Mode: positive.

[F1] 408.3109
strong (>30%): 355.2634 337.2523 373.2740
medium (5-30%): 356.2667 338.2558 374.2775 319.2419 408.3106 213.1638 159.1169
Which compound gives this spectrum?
Ion formula C24H42NO4+; adduct and structure open. Likely class: Steroids and steroid derivatives. tR 5.0 min.

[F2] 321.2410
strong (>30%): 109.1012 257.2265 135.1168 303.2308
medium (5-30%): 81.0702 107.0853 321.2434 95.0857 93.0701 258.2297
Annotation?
Likely formula C20H32O3 ([M+H]+, ion C20H33O3+). tR 5.1 min.

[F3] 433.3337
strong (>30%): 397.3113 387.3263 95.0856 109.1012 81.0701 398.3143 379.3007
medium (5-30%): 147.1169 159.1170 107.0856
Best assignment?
Ion formula C27H45O4+; adduct and structure open. tR 5.2 min.
Ranked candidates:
- 5% 3beta,4beta-dihydroxycholest-5-en-26-oate, CC(CCCC(C)C1CCC2C3CC=C4C(O)C(O)CCC4(C)C3CCC12C)C(=O)O as [M+H]+
- 4% trihydroxycholestanoic acid, CC(CCCC(C)C1CCC2C3C(O)CC4CC(O)CCC4(C)C3CC(O)C12C)C(=O)O as [M+H-H2O]+
- 3% CC(CCCC(C)C1CC(O)C2C3C(O)CC4CC(O)CCC4(C)C3CCC12C)C(=O)O as [M+H-H2O]+
- 3% CC(CCCC(C)C1C(O)CC2C3C(O)CC4CC(O)CCC4(C)C3CCC21C)C(=O)O as [M+H-H2O]+
- 85% not listed

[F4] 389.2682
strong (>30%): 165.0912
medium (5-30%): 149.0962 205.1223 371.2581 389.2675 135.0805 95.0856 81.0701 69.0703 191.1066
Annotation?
Ion formula C24H37O4+; adduct and structure open. tR 5.2 min.

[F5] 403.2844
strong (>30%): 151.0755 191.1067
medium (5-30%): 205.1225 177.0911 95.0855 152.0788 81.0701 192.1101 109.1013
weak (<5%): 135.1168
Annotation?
Ion formula C25H39O4+; adduct and structure open. Likely class: Prenol lipids. tR 5.3 min.

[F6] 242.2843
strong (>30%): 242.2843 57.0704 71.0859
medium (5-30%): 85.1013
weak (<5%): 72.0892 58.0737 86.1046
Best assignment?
Ion formula C16H36N+; adduct and structure open. tR 5.3 min.

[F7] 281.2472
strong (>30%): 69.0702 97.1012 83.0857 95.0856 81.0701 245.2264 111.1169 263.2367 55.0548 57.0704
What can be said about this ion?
Ion formula C18H33O2+; adduct and structure open. tR 5.3 min.

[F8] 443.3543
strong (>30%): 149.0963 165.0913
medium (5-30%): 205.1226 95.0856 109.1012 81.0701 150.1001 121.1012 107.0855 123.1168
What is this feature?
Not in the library, but it fragments like 11-oxo-alpha-amyrin (CC1CCC2(C)CCC3(C)C(=CC(=O)C4C5(C)CCC(O)C(C)(C)C5CCC43C)C2C1C) offset by +1.9793 = +O -CH2. Formula C29H46O3, [M+H]+. Treat the relationship as a lead only. tR 5.3 min.

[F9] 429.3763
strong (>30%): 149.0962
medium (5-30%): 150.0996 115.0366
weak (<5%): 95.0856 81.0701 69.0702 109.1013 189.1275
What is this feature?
Ion formula C29H49O2+; adduct and structure open. tR 5.4 min.
Ranked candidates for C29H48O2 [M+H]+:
- 10% CC(=CCCC(C)CCCC1(C)CCc2c(C)c(O)c(C)c(C)c2O1)CCCC(C)C
- 3% Cc1cc(C)c2c(c1C)OC(C)(CCCC(C)CCCC(C)CCCC1(C)CO1)CC2 (in silico)
- 87% not listed

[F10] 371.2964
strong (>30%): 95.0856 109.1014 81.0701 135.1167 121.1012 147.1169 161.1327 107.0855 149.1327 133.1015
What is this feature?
Ion formula C25H39O2+; adduct and structure open. Likely class: Steroids and steroid derivatives. tR 5.4 min.

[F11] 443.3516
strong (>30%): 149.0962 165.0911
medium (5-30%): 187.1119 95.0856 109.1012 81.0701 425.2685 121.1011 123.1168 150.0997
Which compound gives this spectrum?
Ion formula C29H47O3+; adduct and structure open. tR 5.5 min.

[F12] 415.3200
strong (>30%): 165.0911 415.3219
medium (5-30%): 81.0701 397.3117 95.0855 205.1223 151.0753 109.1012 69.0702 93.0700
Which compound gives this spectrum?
Ion formula C27H43O3+; adduct and structure open. tR 5.5 min.

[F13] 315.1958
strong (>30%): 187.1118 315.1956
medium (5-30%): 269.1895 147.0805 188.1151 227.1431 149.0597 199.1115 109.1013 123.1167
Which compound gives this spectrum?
C20H26O3, [M+H]+: 1,4a-dimethyl-9-oxo-7-propan-2-yl-3,4,10,10a-tetrahydro-2H-phenanthrene-1-carboxylic acid or an isomer (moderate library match). CC1(C(=O)O)CCCC2(C)c3ccc(C(C)C)cc3C(=O)CC12. tR 5.5 min.

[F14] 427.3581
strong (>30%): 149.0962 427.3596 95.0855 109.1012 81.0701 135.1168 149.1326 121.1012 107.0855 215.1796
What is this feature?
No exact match. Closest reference: 24(S)-hydroxycholesterol, CC(C)C(O)CCC(C)C1CCC2C3CC=C4CC(O)CCC4(C)C3CCC12C ([M+H-H2O]+ 385.3465), shifted by +42.0106 (+C2H2O). That gives C29H47O2+. Treat the relationship as a lead only. tR 5.5 min.

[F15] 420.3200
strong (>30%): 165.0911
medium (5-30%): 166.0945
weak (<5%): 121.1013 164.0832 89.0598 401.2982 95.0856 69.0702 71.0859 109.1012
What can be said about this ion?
No confident match or formula. tR 5.6 min.

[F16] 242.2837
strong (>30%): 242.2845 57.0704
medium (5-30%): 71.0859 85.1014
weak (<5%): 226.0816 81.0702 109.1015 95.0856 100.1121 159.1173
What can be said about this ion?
Ion formula C16H36N+; adduct and structure open. Likely class: Organonitrogen compounds. tR 5.6 min.

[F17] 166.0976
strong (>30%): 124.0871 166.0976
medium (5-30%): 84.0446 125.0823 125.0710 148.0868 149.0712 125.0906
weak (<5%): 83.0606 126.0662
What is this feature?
Ion formula C8H12N3O+; adduct and structure open. tR 5.7 min.

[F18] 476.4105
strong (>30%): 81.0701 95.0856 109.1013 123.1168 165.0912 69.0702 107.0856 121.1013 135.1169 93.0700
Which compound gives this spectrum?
Likely formula C30H50O3 ([M+NH4]+, ion C30H54NO3+). Likely class: Prenol lipids. tR 5.8 min.

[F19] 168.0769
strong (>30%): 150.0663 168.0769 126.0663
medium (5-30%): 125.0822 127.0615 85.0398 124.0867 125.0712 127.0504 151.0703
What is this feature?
Likely formula C7H9N3O2 ([M+H]+, ion C7H10N3O2+). tR 5.9 min.
Ranked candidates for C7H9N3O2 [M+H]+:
- 6% N-(6-methoxypyrimidin-4-yl)acetamide, COc1cc(NC(C)=O)ncn1
- 4% CC(=O)c1c(N)nc(C)[nH]c1=O (in silico)
- 3% N-(2-methyl-6-oxo-1H-pyrimidin-4-yl)acetamide, CC(=O)Nc1cc(=O)[nH]c(C)n1 (in silico)
- 87% not listed

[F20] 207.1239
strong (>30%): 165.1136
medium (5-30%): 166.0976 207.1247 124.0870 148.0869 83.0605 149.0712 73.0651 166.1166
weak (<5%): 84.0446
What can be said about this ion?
Likely formula C10H14N4O ([M+H]+, ion C10H15N4O+). tR 5.9 min.

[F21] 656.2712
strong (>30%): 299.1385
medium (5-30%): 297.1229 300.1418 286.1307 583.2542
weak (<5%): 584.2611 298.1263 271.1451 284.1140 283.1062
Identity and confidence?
Unassigned. tR 5.9 min.

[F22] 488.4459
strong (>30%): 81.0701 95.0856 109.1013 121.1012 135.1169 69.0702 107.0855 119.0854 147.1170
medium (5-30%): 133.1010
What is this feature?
Likely formula C32H54O2 ([M+NH4]+, ion C32H58NO2+). tR 6.0 min.

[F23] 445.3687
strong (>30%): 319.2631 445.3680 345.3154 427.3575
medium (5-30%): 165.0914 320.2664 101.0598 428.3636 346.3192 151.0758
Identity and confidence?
Ion formula C29H49O3+; adduct and structure open. tR 6.1 min.

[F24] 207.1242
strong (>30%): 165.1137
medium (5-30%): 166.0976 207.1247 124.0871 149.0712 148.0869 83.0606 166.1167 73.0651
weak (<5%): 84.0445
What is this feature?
Ion formula C10H15N4O+; adduct and structure open. tR 6.1 min.

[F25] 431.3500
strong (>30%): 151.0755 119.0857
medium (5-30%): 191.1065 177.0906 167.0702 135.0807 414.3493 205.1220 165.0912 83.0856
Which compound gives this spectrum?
Ion formula C28H47O3+; adduct and structure open. Likely class: Prenol lipids. tR 6.3 min.

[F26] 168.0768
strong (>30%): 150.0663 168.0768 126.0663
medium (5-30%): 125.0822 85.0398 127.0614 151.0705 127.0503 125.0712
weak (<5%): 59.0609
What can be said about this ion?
Likely formula C7H9N3O2 ([M+H]+, ion C7H10N3O2+). tR 6.3 min.
Ranked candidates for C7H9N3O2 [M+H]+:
- 6% N-(6-methoxypyrimidin-4-yl)acetamide, COc1cc(NC(C)=O)ncn1
- 4% CC(=O)c1c(N)nc(C)[nH]c1=O (in silico)
- 3% N-(2-methyl-6-oxo-1H-pyrimidin-4-yl)acetamide, CC(=O)Nc1cc(=O)[nH]c(C)n1 (in silico)
- 87% not listed

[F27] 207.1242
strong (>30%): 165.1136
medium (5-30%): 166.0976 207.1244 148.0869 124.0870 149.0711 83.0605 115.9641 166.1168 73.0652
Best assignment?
Likely formula C10H14N4O ([M+H]+, ion C10H15N4O+). tR 6.3 min.

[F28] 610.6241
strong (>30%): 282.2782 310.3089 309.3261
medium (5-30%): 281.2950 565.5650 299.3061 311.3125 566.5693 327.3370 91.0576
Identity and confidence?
Ion formula C38H80N3O2+; adduct and structure open. Another ion of the same compound would help confirm this. tR 6.3 min.

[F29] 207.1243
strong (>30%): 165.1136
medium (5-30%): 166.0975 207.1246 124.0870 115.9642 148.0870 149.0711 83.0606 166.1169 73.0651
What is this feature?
Ion formula C10H15N4O+; adduct and structure open. tR 6.5 min.

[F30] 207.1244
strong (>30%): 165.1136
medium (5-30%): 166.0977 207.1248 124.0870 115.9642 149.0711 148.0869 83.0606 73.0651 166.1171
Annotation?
Ion formula C10H15N4O+; adduct and structure open. tR 6.6 min.

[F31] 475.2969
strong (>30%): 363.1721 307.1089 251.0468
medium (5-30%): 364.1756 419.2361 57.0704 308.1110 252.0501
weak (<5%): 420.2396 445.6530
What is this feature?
Likely formula C28H43O4P ([M+H]+, ion C28H44O4P+). tR 6.7 min.
Ranked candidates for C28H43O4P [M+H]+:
- 30% bis(2,4-ditert-butylphenyl) hydrogen phosphate, CC(C)(C)c1ccc(OP(=O)(O)Oc2ccc(C(C)(C)C)cc2C(C)(C)C)c(C(C)(C)C)c1
- 7% bis(2,6-ditert-butylphenyl) hydrogen phosphate, CC(C)(C)c1cccc(C(C)(C)C)c1OP(=O)(O)Oc1c(C(C)(C)C)cccc1C(C)(C)C
- 4% CC(C)(C)CC(C)(C)c1ccc(OP(=O)(O)Oc2ccc(C(C)(C)CC(C)(C)C)cc2)cc1
- 3% bis(3,5-ditert-butylphenyl) hydrogen phosphate, CC(C)(C)c1cc(OP(=O)(O)Oc2cc(C(C)(C)C)cc(C(C)(C)C)c2)cc(C(C)(C)C)c1
- 56% not listed

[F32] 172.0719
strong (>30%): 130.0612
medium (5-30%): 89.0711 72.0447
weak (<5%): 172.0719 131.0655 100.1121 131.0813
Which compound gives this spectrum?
Likely formula C6H9N3O3 ([M+H]+, ion C6H10N3O3+). tR 6.7 min.
Ranked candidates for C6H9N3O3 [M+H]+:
- 9% CC(=O)NC1CNC(=O)NC1=O (in silico)
- 8% N-(4-methyl-2,5-dioxoimidazolidin-4-yl)acetamide, CC(=O)NC1(C)NC(=O)NC1=O
- 7% N-[(2,5-dioxoimidazolidin-4-yl)methyl]acetamide, CC(=O)NCC1NC(=O)NC1=O
- 5% N-(3-methyl-2,5-dioxoimidazolidin-4-yl)acetamide, CC(=O)NC1C(=O)NC(=O)N1C
- 71% not listed

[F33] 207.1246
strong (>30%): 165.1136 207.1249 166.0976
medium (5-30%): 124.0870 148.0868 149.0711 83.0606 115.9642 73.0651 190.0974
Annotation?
Ion formula C10H15N4O+; adduct and structure open. tR 7.0 min.

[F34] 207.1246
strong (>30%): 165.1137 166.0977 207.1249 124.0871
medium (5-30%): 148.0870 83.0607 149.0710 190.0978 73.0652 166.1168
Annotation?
Ion formula C10H15N4O+; adduct and structure open. tR 7.1 min.

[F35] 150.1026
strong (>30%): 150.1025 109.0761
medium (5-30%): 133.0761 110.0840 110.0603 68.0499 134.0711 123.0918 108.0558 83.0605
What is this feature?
Ion formula C8H12N3+; adduct and structure open. tR 7.2 min.

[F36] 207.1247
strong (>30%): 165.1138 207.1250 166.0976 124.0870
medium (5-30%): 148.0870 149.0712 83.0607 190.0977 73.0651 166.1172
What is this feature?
Ion formula C10H15N4O+; adduct and structure open. tR 7.3 min.

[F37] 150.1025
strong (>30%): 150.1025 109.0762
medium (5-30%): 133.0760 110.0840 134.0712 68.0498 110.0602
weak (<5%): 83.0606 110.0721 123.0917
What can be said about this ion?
Ion formula C8H12N3+; adduct and structure open. tR 7.3 min.

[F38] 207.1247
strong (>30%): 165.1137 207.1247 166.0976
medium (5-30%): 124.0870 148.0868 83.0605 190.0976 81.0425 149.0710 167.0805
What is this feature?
Ion formula C10H15N4O+; adduct and structure open. tR 7.5 min.

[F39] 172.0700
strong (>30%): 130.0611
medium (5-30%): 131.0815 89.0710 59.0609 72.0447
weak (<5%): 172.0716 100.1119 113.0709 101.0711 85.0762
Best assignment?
Likely formula C6H9N3O3 ([M+H]+, ion C6H10N3O3+). tR 7.6 min.

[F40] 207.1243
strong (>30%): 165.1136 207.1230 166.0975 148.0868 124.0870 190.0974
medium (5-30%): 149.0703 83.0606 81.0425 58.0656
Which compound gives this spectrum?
Ion formula C10H15N4O+; adduct and structure open. tR 7.7 min.

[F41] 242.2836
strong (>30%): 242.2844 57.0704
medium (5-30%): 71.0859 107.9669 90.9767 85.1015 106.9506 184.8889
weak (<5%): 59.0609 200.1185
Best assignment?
Ion formula C16H36N+; adduct and structure open. tR 7.7 min.

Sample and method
Organism or sample type: Rattus norvegicus
MS platform: Q Exactive
Preparation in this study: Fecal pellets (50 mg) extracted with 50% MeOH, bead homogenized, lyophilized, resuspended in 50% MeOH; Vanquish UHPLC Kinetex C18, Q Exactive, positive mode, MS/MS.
Sample metadata: material: feces
Project: ONR RatStudy
